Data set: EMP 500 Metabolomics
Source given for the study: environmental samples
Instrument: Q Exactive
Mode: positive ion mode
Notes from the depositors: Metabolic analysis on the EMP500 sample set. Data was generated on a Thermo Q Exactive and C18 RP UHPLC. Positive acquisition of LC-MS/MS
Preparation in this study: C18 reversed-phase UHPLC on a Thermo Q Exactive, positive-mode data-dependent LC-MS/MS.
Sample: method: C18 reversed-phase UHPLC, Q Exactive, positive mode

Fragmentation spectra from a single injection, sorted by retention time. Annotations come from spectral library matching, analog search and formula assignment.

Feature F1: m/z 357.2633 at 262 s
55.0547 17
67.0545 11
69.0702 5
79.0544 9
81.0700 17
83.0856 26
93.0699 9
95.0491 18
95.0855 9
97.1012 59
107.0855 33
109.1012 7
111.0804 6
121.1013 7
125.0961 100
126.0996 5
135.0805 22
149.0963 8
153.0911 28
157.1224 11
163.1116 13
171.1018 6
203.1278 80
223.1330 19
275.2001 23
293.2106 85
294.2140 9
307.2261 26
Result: Likely formula C20H36O5 ([M+H]+, ion C20H37O5+). Class: Fatty Acyls.
Peaks: m/z 55.0547 C4H7+; m/z 67.0545 C5H7+; m/z 69.0702 C5H9+; m/z 79.0544 C6H7+; m/z 81.0700 C6H9+; m/z 83.0856 C6H11+; m/z 93.0699 C7H9+; m/z 95.0491 C6H7O+; m/z 95.0855 C7H11+; m/z 97.1012 C7H13+; m/z 107.0855 C8H11+; m/z 109.1012 C8H13+; m/z 111.0804 C7H11O+; m/z 121.1013 C9H13+; m/z 125.0961 C8H13O+; m/z 135.0805 C9H11O+; m/z 149.0963 C10H13O+; m/z 153.0911 C9H13O2+; m/z 157.1224 C9H17O2+; m/z 163.1116 C11H15O+ (loss of C9H22O4); m/z 171.1018 C9H15O3+ (loss of C11H22O2); m/z 203.1278 C10H19O4+ (loss of C10H18O); m/z 275.2001 C18H27O2+ (loss of C2H10O3); m/z 293.2106 C18H29O3+ (loss of C2H8O2); m/z 307.2261 C19H31O3+ (loss of CH6O2)

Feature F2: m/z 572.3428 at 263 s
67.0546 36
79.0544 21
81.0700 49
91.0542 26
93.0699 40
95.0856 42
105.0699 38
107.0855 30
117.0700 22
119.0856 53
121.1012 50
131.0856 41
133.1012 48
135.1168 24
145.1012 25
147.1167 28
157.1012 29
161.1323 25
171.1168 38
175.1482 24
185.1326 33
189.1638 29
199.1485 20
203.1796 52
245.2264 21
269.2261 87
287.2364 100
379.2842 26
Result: Likely formula C29H46O10 ([M+NH4]+, ion C29H50NO10+).
Peaks: m/z 67.0546 C5H7+; m/z 79.0544 C6H7+; m/z 81.0700 C6H9+; m/z 91.0542 C7H7+; m/z 93.0699 C7H9+; m/z 95.0856 C7H11+; m/z 105.0699 C8H9+; m/z 107.0855 C8H11+; m/z 117.0700 C9H9+; m/z 119.0856 C9H11+; m/z 121.1012 C9H13+; m/z 131.0856 C10H11+; m/z 133.1012 C10H13+; m/z 135.1168 C10H15+; m/z 145.1012 C11H13+; m/z 147.1167 C11H15+; m/z 157.1012 C12H13+; m/z 161.1323 C12H17+; m/z 171.1168 C13H15+; m/z 175.1482 C13H19+; m/z 185.1326 C14H17+; m/z 189.1638 C14H21+; m/z 199.1485 C15H19+; m/z 203.1796 C15H23+; m/z 245.2264 C18H29+; m/z 269.2261 C20H29+; m/z 287.2364 C20H31O+; m/z 379.2842 C23H39O4+ (loss of C6H11NO6)

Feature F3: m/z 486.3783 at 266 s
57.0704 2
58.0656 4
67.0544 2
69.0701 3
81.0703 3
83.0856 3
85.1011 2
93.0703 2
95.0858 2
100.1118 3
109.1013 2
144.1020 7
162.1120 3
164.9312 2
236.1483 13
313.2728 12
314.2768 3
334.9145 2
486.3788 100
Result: LDGTS 17:1, C27H51NO6, [M+H]+; lyso-DGTS or lyso-DGTA betaine lipid by its class-specific fragments.
Peaks: m/z 57.0704 C4H9+; m/z 58.0656 C3H8N+; m/z 67.0544 C5H7+; m/z 69.0701 C5H9+; m/z 81.0703 C6H9+; m/z 83.0856 C6H11+; m/z 85.1011 C6H13+; m/z 93.0703 C7H9+; m/z 95.0858 C7H11+; m/z 100.1118 C6H14N+; m/z 109.1013 C8H13+; m/z 144.1020 C7H14NO2+; m/z 162.1120 C7H16NO3+; m/z 236.1483 C10H22NO5+; m/z 313.2728 C19H37O3+ (loss of C8H15NO3); m/z 486.3788 precursor

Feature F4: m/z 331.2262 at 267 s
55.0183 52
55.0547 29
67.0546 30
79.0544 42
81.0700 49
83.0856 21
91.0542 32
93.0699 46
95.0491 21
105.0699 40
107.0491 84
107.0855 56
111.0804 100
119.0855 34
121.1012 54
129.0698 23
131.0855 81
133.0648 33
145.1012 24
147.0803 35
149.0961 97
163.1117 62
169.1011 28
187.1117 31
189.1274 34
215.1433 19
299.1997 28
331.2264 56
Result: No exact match. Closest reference: Canrenoic acid, CC12CCC(=O)C=C1C=CC1C2CCC2(C)C1CCC2(O)CCC(=O)O ([M+H]+ 359.2217), shifted by -27.9949 (-CO). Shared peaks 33, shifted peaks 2. Formula C21H30O3, [M+H]+. Treat the relationship as a lead only.
Peaks: m/z 55.0183 C3H3O+; m/z 55.0547 C4H7+; m/z 67.0546 C5H7+; m/z 79.0544 C6H7+; m/z 81.0700 C6H9+; m/z 91.0542 C7H7+; m/z 93.0699 C7H9+; m/z 95.0491 C6H7O+; m/z 105.0699 C8H9+; m/z 107.0491 C7H7O+; m/z 107.0855 C8H11+; m/z 119.0855 C9H11+; m/z 121.1012 C9H13+; m/z 129.0698 C10H9+; m/z 131.0855 C10H11+; m/z 133.0648 C9H9O+ (loss of C12H22O2); m/z 145.1012 C11H13+ (loss of C10H18O3); m/z 147.0803 C10H11O+ (loss of C11H20O2); m/z 149.0961 C10H13O+ (loss of C11H18O2); m/z 163.1117 C11H15O+ (loss of C10H16O2); m/z 169.1011 C13H13+ (loss of C8H18O3); m/z 187.1117 C13H15O+ (loss of C8H16O2); m/z 331.2264 precursor

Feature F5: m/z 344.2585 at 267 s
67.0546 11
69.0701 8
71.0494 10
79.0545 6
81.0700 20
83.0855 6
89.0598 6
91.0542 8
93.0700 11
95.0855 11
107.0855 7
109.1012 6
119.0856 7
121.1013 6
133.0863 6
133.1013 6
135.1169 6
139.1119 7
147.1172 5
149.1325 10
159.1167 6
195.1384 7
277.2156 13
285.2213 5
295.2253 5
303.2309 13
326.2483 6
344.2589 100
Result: Ion formula C22H34NO2+; adduct and structure open.
Peaks: m/z 67.0546 C5H7+; m/z 69.0701 C5H9+; m/z 71.0494 C4H7O+; m/z 79.0545 C6H7+; m/z 81.0700 C6H9+; m/z 83.0855 C6H11+; m/z 91.0542 C7H7+; m/z 93.0700 C7H9+; m/z 95.0855 C7H11+; m/z 107.0855 C8H11+; m/z 109.1012 C8H13+; m/z 119.0856 C9H11+; m/z 121.1013 C9H13+; m/z 133.1013 C10H13+; m/z 135.1169 C10H15+; m/z 139.1119 C9H15O+; m/z 147.1172 C11H15+ (loss of C11H19NO2); m/z 149.1325 C11H17+ (loss of C11H17NO2); m/z 159.1167 C12H15+ (loss of C10H19NO2); m/z 195.1384 C12H19O2+ (loss of C10H15N); m/z 277.2156 C18H29O2+ (loss of C4H5N); m/z 285.2213 C20H29O+ (loss of C2H5NO); m/z 303.2309 C20H31O2+ (loss of C2H3N); m/z 326.2483 C22H32NO+ (loss of H2O); m/z 344.2589 precursor

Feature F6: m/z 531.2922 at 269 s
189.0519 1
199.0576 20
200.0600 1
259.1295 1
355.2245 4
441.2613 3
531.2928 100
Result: Likely formula C28H44O8 ([M+Na]+, ion C28H44NaO8+). Class: Prenol lipids.
Peaks: m/z 199.0576 C7H12NaO5+; m/z 531.2928 precursor

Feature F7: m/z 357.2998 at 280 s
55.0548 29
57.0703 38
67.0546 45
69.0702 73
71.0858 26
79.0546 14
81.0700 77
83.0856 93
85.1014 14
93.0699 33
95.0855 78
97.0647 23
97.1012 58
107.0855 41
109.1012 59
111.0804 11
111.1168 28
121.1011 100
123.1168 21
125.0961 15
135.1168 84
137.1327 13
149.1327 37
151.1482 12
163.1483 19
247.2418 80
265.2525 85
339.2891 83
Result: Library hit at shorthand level: MG 18:1 | C21H40O4 | [M+H]+. Belongs to monoacylglycerol.
Peaks: m/z 55.0548 C4H7+; m/z 57.0703 C4H9+; m/z 67.0546 C5H7+; m/z 69.0702 C5H9+; m/z 71.0858 C5H11+; m/z 79.0546 C6H7+; m/z 81.0700 C6H9+; m/z 83.0856 C6H11+; m/z 85.1014 C6H13+; m/z 93.0699 C7H9+; m/z 95.0855 C7H11+; m/z 97.0647 C6H9O+; m/z 97.1012 C7H13+; m/z 107.0855 C8H11+; m/z 109.1012 C8H13+; m/z 111.0804 C7H11O+; m/z 111.1168 C8H15+; m/z 121.1011 C9H13+; m/z 123.1168 C9H15+; m/z 125.0961 C8H13O+; m/z 135.1168 C10H15+; m/z 137.1327 C10H17+; m/z 149.1327 C11H17+; m/z 151.1482 C11H19+; m/z 163.1483 C12H19+ (loss of C9H22O4); m/z 247.2418 C18H31+ (loss of C3H10O4); m/z 265.2525 C18H33O+ (loss of C3H8O3); m/z 339.2891 C21H39O3+ (loss of H2O)

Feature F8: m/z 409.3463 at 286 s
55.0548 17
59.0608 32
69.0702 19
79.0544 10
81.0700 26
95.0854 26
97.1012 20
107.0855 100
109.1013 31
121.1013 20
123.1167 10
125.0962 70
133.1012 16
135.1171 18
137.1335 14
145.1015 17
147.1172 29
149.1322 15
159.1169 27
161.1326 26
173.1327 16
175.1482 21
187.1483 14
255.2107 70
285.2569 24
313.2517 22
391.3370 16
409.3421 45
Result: Ion formula C29H45O+; adduct and structure open. Class: Steroids and steroid derivatives.
Possible structures (probability): CC(CCC1=CCCC=C1)C1CCC2C3CC=C4CC(O)CCC4(C)C3CCC12C as [M+H]+, p=0.10; C=C(C)C(C=CC(C)C1CCC2C3=CC=C4CC(O)CCC4(C)C3CCC21C)CC as [M+H]+, p=0.04; C=C1C(=CC=C2CCCC3(C)C2CCC3C(C)CCCC(C)(C)O)CC(O)C(C)(C)C1O as [M+H-2H2O]+, p=0.04; not listed, p=0.82
Peaks: m/z 55.0548 C4H7+; m/z 69.0702 C5H9+; m/z 79.0544 C6H7+; m/z 81.0700 C6H9+; m/z 95.0854 C7H11+; m/z 97.1012 C7H13+; m/z 107.0855 C8H11+; m/z 109.1013 C8H13+; m/z 121.1013 C9H13+; m/z 123.1167 C9H15+; m/z 125.0962 C8H13O+; m/z 133.1012 C10H13+; m/z 135.1171 C10H15+; m/z 137.1335 C10H17+; m/z 145.1015 C11H13+; m/z 147.1172 C11H15+; m/z 149.1322 C11H17+; m/z 159.1169 C12H15+; m/z 161.1326 C12H17+; m/z 173.1327 C13H17+; m/z 175.1482 C13H19+; m/z 187.1483 C14H19+; m/z 255.2107 C19H27+ (loss of C10H18O); m/z 285.2569 C21H33+ (loss of C8H12O); m/z 313.2517 C22H33O+ (loss of C7H12); m/z 391.3370 C29H43+ (loss of H2O); m/z 409.3421 precursor

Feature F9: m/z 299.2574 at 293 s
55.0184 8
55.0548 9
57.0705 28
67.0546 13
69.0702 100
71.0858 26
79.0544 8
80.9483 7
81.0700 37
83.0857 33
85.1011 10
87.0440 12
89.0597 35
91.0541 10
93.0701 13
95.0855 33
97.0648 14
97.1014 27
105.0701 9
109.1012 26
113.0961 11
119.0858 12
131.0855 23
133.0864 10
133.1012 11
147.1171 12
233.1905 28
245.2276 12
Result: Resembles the [M+H]+ spectrum of FA 18:2 (m/z 281.2475); the precursor differs by +H2O. (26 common, 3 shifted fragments) That gives C18H35O3+. The scaffold is a hypothesis.
Peaks: m/z 55.0548 C4H7+; m/z 57.0705 C4H9+; m/z 67.0546 C5H7+; m/z 69.0702 C5H9+; m/z 71.0858 C5H11+; m/z 79.0544 C6H7+; m/z 81.0700 C6H9+; m/z 83.0857 C6H11+; m/z 91.0541 C7H7+; m/z 93.0701 C7H9+; m/z 95.0855 C7H11+; m/z 97.0648 C6H9O+; m/z 97.1014 C7H13+; m/z 105.0701 C8H9+ (loss of C10H26O3); m/z 109.1012 C8H13+ (loss of C10H22O3); m/z 113.0961 C7H13O+ (loss of C11H22O2); m/z 119.0858 C9H11+ (loss of C9H24O3); m/z 131.0855 C10H11+ (loss of C8H24O3); m/z 133.1012 C10H13+ (loss of C8H22O3); m/z 147.1171 C11H15+ (loss of C7H20O3)

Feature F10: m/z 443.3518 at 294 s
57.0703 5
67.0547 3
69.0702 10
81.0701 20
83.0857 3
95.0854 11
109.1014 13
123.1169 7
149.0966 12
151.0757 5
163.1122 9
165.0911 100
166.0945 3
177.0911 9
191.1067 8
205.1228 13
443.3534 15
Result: Ion formula C29H47O3+; adduct and structure open. Class: Prenol lipids.
Possible structures (probability): 13'-carboxy-alpha-tocopherol, Cc1c(C)c2c(c(C)c1O)CCC(C)(CCCC(C)CCCC(C)CCCC(C)C(=O)O)O2 as [M+H-H2O]+, p=0.09; CC(C=O)=CCCC(C)CCCC(C)CCCC1(C)CCc2c(C)c(O)c(C)c(C)c2O1 as [M+H]+ (in silico), p=0.03; not listed, p=0.88
Peaks: m/z 57.0703 C4H9+; m/z 69.0702 C5H9+; m/z 81.0701 C6H9+; m/z 95.0854 C7H11+; m/z 109.1014 C8H13+; m/z 123.1169 C9H15+; m/z 149.0966 C10H13O+; m/z 151.0757 C9H11O2+; m/z 163.1122 C11H15O+; m/z 165.0911 C10H13O2+; m/z 177.0911 C11H13O2+; m/z 191.1067 C12H15O2+; m/z 205.1228 C13H17O2+; m/z 443.3534 precursor

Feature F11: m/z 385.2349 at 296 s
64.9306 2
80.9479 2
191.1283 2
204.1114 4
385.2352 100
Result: Ion formula C22H34NaO4+; adduct and structure open. Another ion of the same compound would help confirm this.
Peaks: m/z 191.1283 C9H19O4+ (loss of C13H15Na); m/z 385.2352 precursor

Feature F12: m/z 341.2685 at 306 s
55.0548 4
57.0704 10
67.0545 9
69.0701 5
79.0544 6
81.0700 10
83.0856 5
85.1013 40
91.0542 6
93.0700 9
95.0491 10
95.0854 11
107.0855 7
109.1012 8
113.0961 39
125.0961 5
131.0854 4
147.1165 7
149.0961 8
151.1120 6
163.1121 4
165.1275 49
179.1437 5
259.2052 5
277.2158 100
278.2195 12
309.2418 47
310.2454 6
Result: Likely formula C20H36O4 ([M+H]+, ion C20H37O4+).
Peaks: m/z 55.0548 C4H7+; m/z 57.0704 C4H9+; m/z 67.0545 C5H7+; m/z 69.0701 C5H9+; m/z 79.0544 C6H7+; m/z 81.0700 C6H9+; m/z 83.0856 C6H11+; m/z 85.1013 C6H13+; m/z 91.0542 C7H7+; m/z 93.0700 C7H9+; m/z 95.0491 C6H7O+; m/z 95.0854 C7H11+; m/z 107.0855 C8H11+; m/z 109.1012 C8H13+; m/z 113.0961 C7H13O+; m/z 125.0961 C8H13O+; m/z 131.0854 C10H11+; m/z 147.1165 C11H15+ (loss of C9H22O4); m/z 149.0961 C10H13O+ (loss of C10H24O3); m/z 151.1120 C10H15O+ (loss of C10H22O3); m/z 163.1121 C11H15O+ (loss of C9H22O3); m/z 165.1275 C11H17O+ (loss of C9H20O3); m/z 179.1437 C12H19O+ (loss of C8H18O3); m/z 259.2052 C18H27O+ (loss of C2H10O3); m/z 277.2158 C18H29O2+ (loss of C2H8O2); m/z 309.2418 C19H33O3+ (loss of CH4O)

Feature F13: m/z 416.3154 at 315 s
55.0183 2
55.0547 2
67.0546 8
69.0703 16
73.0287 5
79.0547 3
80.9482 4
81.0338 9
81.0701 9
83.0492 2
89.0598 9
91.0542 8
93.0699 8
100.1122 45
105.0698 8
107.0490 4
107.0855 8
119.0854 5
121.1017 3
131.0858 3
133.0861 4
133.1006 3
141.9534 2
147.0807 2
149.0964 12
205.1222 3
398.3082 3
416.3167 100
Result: Ion formula C26H42NO3+; adduct and structure open.
Peaks: m/z 55.0547 C4H7+; m/z 67.0546 C5H7+; m/z 69.0703 C5H9+; m/z 73.0287 C3H5O2+; m/z 79.0547 C6H7+; m/z 81.0338 C5H5O+; m/z 81.0701 C6H9+; m/z 83.0492 C5H7O+; m/z 91.0542 C7H7+; m/z 93.0699 C7H9+; m/z 100.1122 C6H14N+; m/z 105.0698 C8H9+; m/z 107.0490 C7H7O+; m/z 107.0855 C8H11+; m/z 119.0854 C9H11+; m/z 121.1017 C9H13+; m/z 131.0858 C10H11+; m/z 133.1006 C10H13+; m/z 147.0807 C10H11O+; m/z 149.0964 C10H13O+; m/z 205.1222 C13H17O2+; m/z 398.3082 C26H40NO2+ (loss of H2O); m/z 416.3167 precursor

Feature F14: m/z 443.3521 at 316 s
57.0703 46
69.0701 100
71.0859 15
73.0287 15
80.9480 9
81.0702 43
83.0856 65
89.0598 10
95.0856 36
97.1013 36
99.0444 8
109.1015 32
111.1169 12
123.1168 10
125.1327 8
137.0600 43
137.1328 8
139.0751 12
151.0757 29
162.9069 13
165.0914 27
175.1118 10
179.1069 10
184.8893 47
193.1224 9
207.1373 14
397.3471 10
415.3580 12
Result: Ion formula C29H47O3+; adduct and structure open.
Peaks: m/z 57.0703 C4H9+; m/z 69.0701 C5H9+; m/z 71.0859 C5H11+; m/z 73.0287 C3H5O2+; m/z 81.0702 C6H9+; m/z 83.0856 C6H11+; m/z 95.0856 C7H11+; m/z 97.1013 C7H13+; m/z 99.0444 C5H7O2+; m/z 109.1015 C8H13+; m/z 111.1169 C8H15+; m/z 123.1168 C9H15+; m/z 125.1327 C9H17+; m/z 137.0600 C8H9O2+; m/z 137.1328 C10H17+; m/z 139.0751 C8H11O2+; m/z 151.0757 C9H11O2+; m/z 165.0914 C10H13O2+; m/z 175.1118 C12H15O+; m/z 179.1069 C11H15O2+; m/z 193.1224 C12H17O2+; m/z 207.1373 C13H19O2+; m/z 397.3471 C28H45O+ (loss of CH2O2); m/z 415.3580 C28H47O2+ (loss of CO)

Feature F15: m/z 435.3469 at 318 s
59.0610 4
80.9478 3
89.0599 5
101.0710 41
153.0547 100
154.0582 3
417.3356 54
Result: Ion formula C27H47O4+; adduct and structure open.
Peaks: m/z 153.0547 C8H9O3+; m/z 417.3356 C27H45O3+ (loss of H2O)

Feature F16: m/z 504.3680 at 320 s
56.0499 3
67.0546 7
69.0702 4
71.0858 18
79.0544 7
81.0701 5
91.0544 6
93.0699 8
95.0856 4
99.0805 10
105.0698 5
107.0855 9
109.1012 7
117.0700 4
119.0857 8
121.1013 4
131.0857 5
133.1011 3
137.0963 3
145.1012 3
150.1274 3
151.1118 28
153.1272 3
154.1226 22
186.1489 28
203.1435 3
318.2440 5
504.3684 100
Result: Tentative composition C30H50NO5+.
Peaks: m/z 56.0499 C3H6N+; m/z 67.0546 C5H7+; m/z 69.0702 C5H9+; m/z 71.0858 C5H11+; m/z 79.0544 C6H7+; m/z 81.0701 C6H9+; m/z 91.0544 C7H7+; m/z 93.0699 C7H9+; m/z 95.0856 C7H11+; m/z 99.0805 C6H11O+; m/z 105.0698 C8H9+; m/z 107.0855 C8H11+; m/z 109.1012 C8H13+; m/z 117.0700 C9H9+; m/z 119.0857 C9H11+; m/z 121.1013 C9H13+; m/z 131.0857 C10H11+; m/z 133.1011 C10H13+; m/z 137.0963 C9H13O+; m/z 145.1012 C11H13+; m/z 150.1274 C10H16N+; m/z 151.1118 C10H15O+; m/z 153.1272 C10H17O+; m/z 154.1226 C9H16NO+; m/z 186.1489 C10H20NO2+; m/z 203.1435 C14H19O+; m/z 318.2440 C20H32NO2+ (loss of C10H18O3); m/z 504.3684 precursor

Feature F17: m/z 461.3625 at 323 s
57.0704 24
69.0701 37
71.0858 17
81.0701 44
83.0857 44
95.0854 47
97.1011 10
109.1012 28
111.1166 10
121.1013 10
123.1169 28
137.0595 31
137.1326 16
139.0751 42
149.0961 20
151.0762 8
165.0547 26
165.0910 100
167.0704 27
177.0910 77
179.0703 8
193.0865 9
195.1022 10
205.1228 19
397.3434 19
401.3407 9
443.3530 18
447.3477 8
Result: Ion formula C29H49O4+; adduct and structure open.
Peaks: m/z 57.0704 C4H9+; m/z 69.0701 C5H9+; m/z 71.0858 C5H11+; m/z 81.0701 C6H9+; m/z 83.0857 C6H11+; m/z 95.0854 C7H11+; m/z 97.1011 C7H13+; m/z 109.1012 C8H13+; m/z 111.1166 C8H15+; m/z 121.1013 C9H13+; m/z 123.1169 C9H15+; m/z 137.0595 C8H9O2+; m/z 137.1326 C10H17+; m/z 139.0751 C8H11O2+; m/z 149.0961 C10H13O+; m/z 151.0762 C9H11O2+; m/z 165.0547 C9H9O3+; m/z 165.0910 C10H13O2+; m/z 167.0704 C9H11O3+; m/z 177.0910 C11H13O2+; m/z 179.0703 C10H11O3+; m/z 193.0865 C11H13O3+; m/z 195.1022 C11H15O3+; m/z 205.1228 C13H17O2+; m/z 401.3407 C27H45O2+ (loss of C2H4O2); m/z 443.3530 C29H47O3+ (loss of H2O); m/z 447.3477 C28H47O4+ (loss of CH2)

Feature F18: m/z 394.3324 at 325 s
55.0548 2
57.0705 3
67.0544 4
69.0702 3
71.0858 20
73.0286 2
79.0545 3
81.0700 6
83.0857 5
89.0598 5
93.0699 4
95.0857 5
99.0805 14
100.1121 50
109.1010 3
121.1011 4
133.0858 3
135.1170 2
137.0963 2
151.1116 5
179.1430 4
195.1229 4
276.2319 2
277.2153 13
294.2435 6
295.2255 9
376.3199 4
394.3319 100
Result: Tentative composition C24H44NO3+.
Peaks: m/z 57.0705 C4H9+; m/z 67.0544 C5H7+; m/z 69.0702 C5H9+; m/z 71.0858 C5H11+; m/z 79.0545 C6H7+; m/z 81.0700 C6H9+; m/z 83.0857 C6H11+; m/z 93.0699 C7H9+; m/z 95.0857 C7H11+; m/z 99.0805 C6H11O+; m/z 100.1121 C6H14N+; m/z 109.1010 C8H13+; m/z 121.1011 C9H13+; m/z 151.1116 C10H15O+; m/z 179.1430 C12H19O+; m/z 277.2153 C18H29O2+ (loss of C6H15NO); m/z 294.2435 C18H32NO2+ (loss of C6H12O); m/z 295.2255 C18H31O3+ (loss of C6H13N); m/z 376.3199 C24H42NO2+ (loss of H2O); m/z 394.3319 precursor

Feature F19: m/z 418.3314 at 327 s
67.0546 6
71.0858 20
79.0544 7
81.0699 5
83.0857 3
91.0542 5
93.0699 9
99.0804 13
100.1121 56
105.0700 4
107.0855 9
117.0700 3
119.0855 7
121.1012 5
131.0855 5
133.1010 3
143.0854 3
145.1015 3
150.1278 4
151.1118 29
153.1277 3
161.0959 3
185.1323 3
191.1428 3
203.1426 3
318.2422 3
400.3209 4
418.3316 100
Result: Ion formula C26H44NO3+; adduct and structure open.
Peaks: m/z 67.0546 C5H7+; m/z 71.0858 C5H11+; m/z 79.0544 C6H7+; m/z 81.0699 C6H9+; m/z 83.0857 C6H11+; m/z 91.0542 C7H7+; m/z 93.0699 C7H9+; m/z 99.0804 C6H11O+; m/z 100.1121 C6H14N+; m/z 105.0700 C8H9+; m/z 107.0855 C8H11+; m/z 117.0700 C9H9+; m/z 119.0855 C9H11+; m/z 121.1012 C9H13+; m/z 131.0855 C10H11+; m/z 133.1010 C10H13+; m/z 143.0854 C11H11+; m/z 145.1015 C11H13+; m/z 150.1278 C10H16N+; m/z 151.1118 C10H15O+; m/z 153.1277 C10H17O+; m/z 161.0959 C11H13O+; m/z 185.1323 C14H17+; m/z 191.1428 C13H19O+; m/z 203.1426 C14H19O+; m/z 318.2422 C20H32NO2+ (loss of C6H12O); m/z 400.3209 C26H42NO2+ (loss of H2O); m/z 418.3316 precursor

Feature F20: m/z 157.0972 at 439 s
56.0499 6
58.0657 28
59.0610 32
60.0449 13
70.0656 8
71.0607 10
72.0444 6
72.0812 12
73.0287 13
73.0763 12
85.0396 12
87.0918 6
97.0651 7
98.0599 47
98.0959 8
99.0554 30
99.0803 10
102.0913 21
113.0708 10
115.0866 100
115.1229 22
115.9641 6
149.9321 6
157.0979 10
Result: Ion formula C7H13N2O2+; adduct and structure open.
Peaks: m/z 56.0499 C3H6N+ (loss of C4H7NO2); m/z 58.0657 C3H8N+ (loss of C4H5NO2); m/z 59.0610 C2H7N2+ (loss of C5H6O2); m/z 60.0449 C2H6NO+ (loss of C5H7NO); m/z 70.0656 C4H8N+ (loss of C3H5NO2); m/z 71.0607 C3H7N2+ (loss of C4H6O2); m/z 72.0444 C3H6NO+ (loss of C4H7NO); m/z 72.0812 C4H10N+ (loss of C3H3NO2); m/z 73.0287 C3H5O2+ (loss of C4H8N2); m/z 73.0763 C3H9N2+ (loss of C4H4O2); m/z 85.0396 C3H5N2O+ (loss of C4H8O); m/z 87.0918 C4H11N2+ (loss of C3H2O2); m/z 97.0651 C6H9O+ (loss of CH4N2O); m/z 98.0599 C5H8NO+ (loss of C2H5NO); m/z 98.0959 C6H12N+ (loss of CHNO2); m/z 99.0554 C4H7N2O+ (loss of C3H6O); m/z 99.0803 C6H11O+ (loss of CH2N2O); m/z 102.0913 C5H12NO+ (loss of C2HNO); m/z 113.0708 C5H9N2O+ (loss of C2H4O); m/z 115.0866 C5H11N2O+ (loss of C2H2O); m/z 157.0979 precursor

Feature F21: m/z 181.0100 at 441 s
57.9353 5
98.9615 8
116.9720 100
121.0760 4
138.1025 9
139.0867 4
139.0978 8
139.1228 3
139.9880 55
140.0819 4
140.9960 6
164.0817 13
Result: Not annotated.

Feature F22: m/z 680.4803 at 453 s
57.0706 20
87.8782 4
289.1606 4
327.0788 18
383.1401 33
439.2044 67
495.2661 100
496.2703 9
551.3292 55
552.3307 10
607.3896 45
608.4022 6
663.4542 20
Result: Ion formula C42H67NO4P+; adduct and structure open. Class: Organic phosphoric acids and derivatives.
Peaks: m/z 57.0706 C4H9+; m/z 289.1606 C21H21O+; m/z 383.1401 C22H24O4P+; m/z 439.2044 C26H32O4P+; m/z 495.2661 C30H40O4P+ (loss of C12H27N); m/z 551.3292 C34H48O4P+ (loss of C8H19N); m/z 607.3896 C38H56O4P+ (loss of C4H11N); m/z 663.4542 C42H64O4P+ (loss of NH3)
